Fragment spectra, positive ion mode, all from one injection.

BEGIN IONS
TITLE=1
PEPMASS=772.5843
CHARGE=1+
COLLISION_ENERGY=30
184.0731 100 C5H15NO4P+
86.0963 3
124.9994 2
631.5647 1
END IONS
Tentative composition C43H83NO8P+. Eluted at 956 s.

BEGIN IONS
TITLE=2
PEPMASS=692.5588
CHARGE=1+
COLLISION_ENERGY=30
551.5392 100 C36H71O3+ (C2H8NO4P lost)
85.1010 37 C6H13+
268.2634 8 C17H34NO+
552.5419 6
99.1166 4 C7H15+
113.1323 3
88.1118 3
97.1010 3
95.0851 3
111.1163 2
127.1480 2
109.1008 2
83.0852 2
81.0698 2
283.2639 1
123.1167 1
97.0644 1
102.1275 1
169.1944 1
141.1636 1
99.0437 1
425.3005 1
207.2105 1
183.2106 1
184.0728 1
253.2894 1
123.0801 1
155.1793 1
END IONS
Ion formula C38H79NO7P+; adduct and structure open. Class: Glycerophospholipids. Eluted at 950 s.

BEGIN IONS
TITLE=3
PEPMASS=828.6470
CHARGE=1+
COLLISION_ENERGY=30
184.0731 100 C5H15NO4P+
124.9998 2
828.6450 2 C47H91NO8P+ precursor
END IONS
Tentative composition C47H91NO8P+. Eluted at 987 s.

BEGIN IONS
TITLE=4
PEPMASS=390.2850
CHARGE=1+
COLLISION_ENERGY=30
149.0231 100 C8H5O3+
88.1120 14 C5H14N+
167.0345 13 C8H7O4+
71.0856 10 C5H11+
57.0697 9 C4H9+
74.0964 4
300.8426 3
244.1858 3
END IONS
Ion formula C20H40NO6+; adduct and structure open. Another ion of the same compound would help confirm this. Eluted at 938 s.

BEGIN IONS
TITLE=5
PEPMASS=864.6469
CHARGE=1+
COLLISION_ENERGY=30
184.0731 100 C5H15NO4P+
864.6485 6 C50H91NO8P+ precursor
184.0520 5
317.2538 2
125.0003 2
714.7017 2
450.6627 2
387.1128 2
204.0558 2
272.8840 2
END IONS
Level 3: PC 42:5 | C50H90NO8P | [M+H]+. Eluted at 969 s.

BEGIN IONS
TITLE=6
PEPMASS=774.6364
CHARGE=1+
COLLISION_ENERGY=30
184.0731 100 C5H15NO4P+
86.0964 2
124.9995 1
185.0768 1
774.6314 1 C44H89NO7P+ precursor
END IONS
Lipid PC O-36:1 (C44H88NO7P, [M+H]+); chains and positions are not fixed. Eluted at 987 s.

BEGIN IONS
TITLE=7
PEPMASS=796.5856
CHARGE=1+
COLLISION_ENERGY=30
655.5660 100 C43H75O4+ (C2H8NO4P lost)
613.5746 94 C38H77O5+ (C7H6NO3P lost)
737.5641 61
369.3362 49 C23H45O3+
612.5715 43 C41H74NO2+ (C4H9O6P lost)
146.9821 24
86.0962 22 C5H12N+
736.5510 19
95.0851 14 C7H11+
91.0539 12 C7H7+
97.0639 11 C6H9O+
119.0861 10 C9H11+
109.1014 10 C8H13+
569.8037 10
718.1599 10
136.0523 9
180.9376 9
END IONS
C45H83NO8P+; most likely C45H82NO8P as [M+H]+. No structure assigned. Class: Glycerophospholipids. Eluted at 962 s.

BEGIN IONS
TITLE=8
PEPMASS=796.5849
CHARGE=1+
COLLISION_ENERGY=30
655.5657 100 C43H75O4+ (C2H8NO4P lost)
656.5701 9
119.0854 9 C9H11+
133.1015 7 C10H13+
95.0852 7 C7H11+
109.1014 6 C8H13+
91.0542 6 C7H7+
161.1326 6 C12H17+
97.1014 4 C7H13+
123.1169 3
749.5378 3
85.1012 3
END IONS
PE 40:4, C45H82NO8P, [M+H]+; phosphatidylethanolamine by its class-specific fragments. Eluted at 937 s.

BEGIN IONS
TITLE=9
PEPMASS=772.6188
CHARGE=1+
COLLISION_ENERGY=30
184.0732 100 C5H15NO4P+
631.5656 23 C41H75O4+ (C3H12NO3P lost)
86.0962 3
95.0852 3
109.1009 2
632.5685 2
124.9993 2
81.0698 2
251.2569 2
123.1168 1
121.1011 1
279.2668 1
250.2531 1
83.0854 1
END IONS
Lipid PC O-36:2 (C44H86NO7P, [M+H]+); chains and positions are not fixed. Eluted at 966 s.

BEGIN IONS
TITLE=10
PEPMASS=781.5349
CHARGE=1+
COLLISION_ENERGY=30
176.9922 100 C3H7NaO5P+
605.5530 18
164.0089 17
627.5350 17 C41H71O4+ (CH8NaO5P lost)
738.5452 15
118.1230 13
250.2540 11
120.9663 8
618.5891 8
111.1171 5 C8H15+
269.7517 5
124.8409 5
END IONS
Ion formula C42H79NaO9P+; adduct and structure open. Another ion of the same compound would help confirm this. Eluted at 1003 s.

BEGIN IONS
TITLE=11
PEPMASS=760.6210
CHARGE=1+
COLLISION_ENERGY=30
184.0731 100 C5H15NO4P+
619.5530 4
86.0964 2
760.6243 2 C43H87NO7P+ precursor
618.5511 1
END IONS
Lipid PC O-35:1 (C43H86NO7P, [M+H]+); chains and positions are not fixed. Eluted at 936 s.

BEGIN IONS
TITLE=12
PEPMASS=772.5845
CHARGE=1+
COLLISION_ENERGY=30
631.5651 100 C41H75O4+ (C2H8NO4P lost)
632.5685 11
95.0853 9 C7H11+
109.1009 7 C8H13+
81.0697 6 C6H9+
97.1009 6 C7H13+
83.0854 6 C6H11+
279.2679 5 C19H35O+
322.3099 5 C21H40NO+
353.3048 4 C22H41O3+
123.1165 4 C9H15+
135.1165 4 C10H15+
121.1008 4
184.0731 3
149.1323 3
111.1165 2
261.2568 2
163.1477 2
107.0852 2
137.1322 2
93.0697 1
165.1632 1
END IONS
Fragments are those of a phosphatidylethanolamine. Mass fits PE 38:2, C43H82NO8P, as [M+H]+. Sum composition; the individual chains are not resolved. Eluted at 979 s.

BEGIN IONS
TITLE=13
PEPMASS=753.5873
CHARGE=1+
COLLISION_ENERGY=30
612.5668 100 C39H75NNaO2+ (C2H8NO4P lost)
710.5436 47 C39H78NNaO6P+ (C2H5N lost)
164.0083 25 C2H8NNaO4P+
753.5870 23 C41H83N2NaO6P+ precursor
184.0736 20
120.9662 17
88.1119 13 C5H14N+
630.5906 11
594.5661 8
89.9476 7
END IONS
Ion formula C41H83N2NaO6P+; adduct and structure open. Class: Organic phosphoric acids and derivatives. Eluted at 975 s.

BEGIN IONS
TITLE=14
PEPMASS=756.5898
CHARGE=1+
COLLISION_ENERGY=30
615.5703 100 C41H75O3+ (C2H8NO4P lost)
85.1011 48 C6H13+
88.1118 38 C5H14N+
332.2967 11
616.5745 10
99.1165 7 C7H15+
113.1325 7 C8H17+
127.1489 4
111.1173 4
83.0853 4
350.3836 3
136.1240 3
284.0023 3
END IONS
C43H83NO7P+; most likely C43H82NO7P as [M+H]+. No structure assigned. Class: Glycerophospholipids. Eluted at 967 s.

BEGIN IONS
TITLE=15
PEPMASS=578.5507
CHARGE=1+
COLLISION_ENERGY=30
250.2528 100 C17H32N+
238.2527 25 C16H32N+
268.2631 16 C17H34NO+
236.2373 15 C16H30N+
250.2843 8
560.5374 6
88.1120 6 C5H14N+
109.1008 6 C8H13+
222.2210 6 C15H28N+
548.5430 5
95.0854 5 C7H11+
102.1275 5 C6H16N+
285.1303 4
337.8486 4
406.9873 4
113.0837 4
236.7793 4
345.3554 4
END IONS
Ion formula C37H72NO3+; adduct and structure open. Class: Sphingolipids. Eluted at 950 s.

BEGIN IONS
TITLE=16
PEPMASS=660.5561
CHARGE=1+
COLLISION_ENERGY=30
341.3047 100 C21H41O3+
201.1637 16 C15H21+
267.2114 14
359.2585 14 C23H35O3+
131.0855 11 C10H11+
95.0853 10 C7H11+
81.0698 10 C6H9+
285.2223 8
159.1169 7 C12H15+
91.0541 7 C7H7+
185.1325 7 C14H17+
145.1019 6 C11H13+
107.0854 6 C8H11+
119.0855 6 C9H11+
117.0696 6 C9H9+
109.1011 6 C8H13+
173.1332 6
71.0854 6 C5H11+
121.1007 6 C9H13+
135.1171 5 C10H15+
93.0699 5 C7H9+
161.1331 5 C12H17+
187.1472 5 C14H19+
211.1478 4 C16H19+
171.1166 4 C13H15+
133.1013 4 C10H13+
175.1473 4 C13H19+
83.0857 4 C6H11+
END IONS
C41H74NO5+; most likely C41H70O5 as [M+NH4]+. No structure assigned. Class: Glycerolipids. Eluted at 971 s.

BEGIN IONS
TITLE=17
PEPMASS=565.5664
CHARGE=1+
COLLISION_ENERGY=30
310.3099 100 C20H40NO+
282.2786 92 C18H36NO+
299.3052 40 C18H39N2O+
327.3372 40 C20H43N2O+
281.2946 33 C18H37N2+
309.3259 31 C20H41N2+
565.5670 13 C36H73N2O2+ precursor
311.3137 4
310.2632 4
283.2823 3
300.3084 2
282.2450 2
327.3843 2
END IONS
Ion formula C36H73N2O2+; adduct and structure open. Class: Fatty Acyls. Eluted at 1003 s.

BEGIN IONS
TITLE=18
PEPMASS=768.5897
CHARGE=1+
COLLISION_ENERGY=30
627.5716 100 C42H75O3+ (C2H8NO4P lost)
628.5660 57 C41H74NO3+ (C3H9O4P lost)
83.0856 51 C6H11+
164.0081 45
97.1011 27 C7H13+
111.1169 24 C8H15+
81.0696 21 C6H9+
485.9508 17
409.0813 17
497.0709 16
END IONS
Ion formula C44H83NO7P+; adduct and structure open. Class: Glycerophospholipids. Eluted at 936 s.

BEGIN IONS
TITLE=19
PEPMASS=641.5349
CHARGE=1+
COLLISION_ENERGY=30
111.0440 100 C6H7O2+
69.0335 50 C4H5O+
95.0856 37 C7H11+
220.7831 36
81.0336 33 C5H5O+
END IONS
Tentative composition C38H73O7+. Another ion of the same compound would help confirm this. Eluted at 953 s.

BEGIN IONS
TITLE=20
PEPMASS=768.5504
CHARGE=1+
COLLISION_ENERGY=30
164.0082 100 C2H8NNaO4P+
627.5325 59 C39H72NaO4+ (C2H8NO4P lost)
120.9659 57
605.5488 51 C39H73O4+ (C2H7NNaO4P lost)
768.5395 25
725.5120 24
250.2526 16 C17H32N+
145.9982 9 C2H6NNaO3P+
628.5364 6
95.0850 5 C7H11+
441.2404 5
102.8567 4
652.3024 4
406.4237 3
END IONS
Lipid PE 36:1 (C41H80NO8P, [M+Na]+); chains and positions are not fixed. Eluted at 948 s.

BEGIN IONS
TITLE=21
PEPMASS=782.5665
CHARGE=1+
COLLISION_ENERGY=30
250.2528 100 C17H32N+
602.5872 19 C40H76NO2+ (C2H6NaO6P lost)
238.2527 17 C16H32N+
268.2632 8 C17H34NO+
604.6024 8 C40H78NO2+ (C2H4NaO6P lost)
164.0083 5 C2H8NNaO4P+
176.9922 4 C3H7NaO5P+
620.5950 4
590.5889 4
619.5670 3
120.9658 3
370.3685 3
95.0852 2
641.5441 2
251.2557 2
252.2680 2
739.5252 2
109.1006 2
352.3582 1
97.1010 1
135.1165 1
END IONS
Lipid PE 37:1 (C42H82NO8P, [M+Na]+); chains and positions are not fixed. Another ion of the same compound would help confirm this. Eluted at 1006 s.

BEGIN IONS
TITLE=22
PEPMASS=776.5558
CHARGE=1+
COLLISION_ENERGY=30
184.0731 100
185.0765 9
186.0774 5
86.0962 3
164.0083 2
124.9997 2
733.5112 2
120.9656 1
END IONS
Ion formula C43H80NNaO7P+; adduct and structure open. Class: Glycerophospholipids. Another ion of the same compound would help confirm this. Eluted at 954 s.

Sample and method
Sample origin: Caenorhabditis elegans
MS platform: Thermo Orbitrap ID-X Tribrid
Method: positive mode lipidomics, C18
Medium: NGM plates with OP50, 51 mM NaCl
Time: day 1 adult
Genotype: osm-8(dr170) mutant
Material: whole worms (day 1 adults)
Run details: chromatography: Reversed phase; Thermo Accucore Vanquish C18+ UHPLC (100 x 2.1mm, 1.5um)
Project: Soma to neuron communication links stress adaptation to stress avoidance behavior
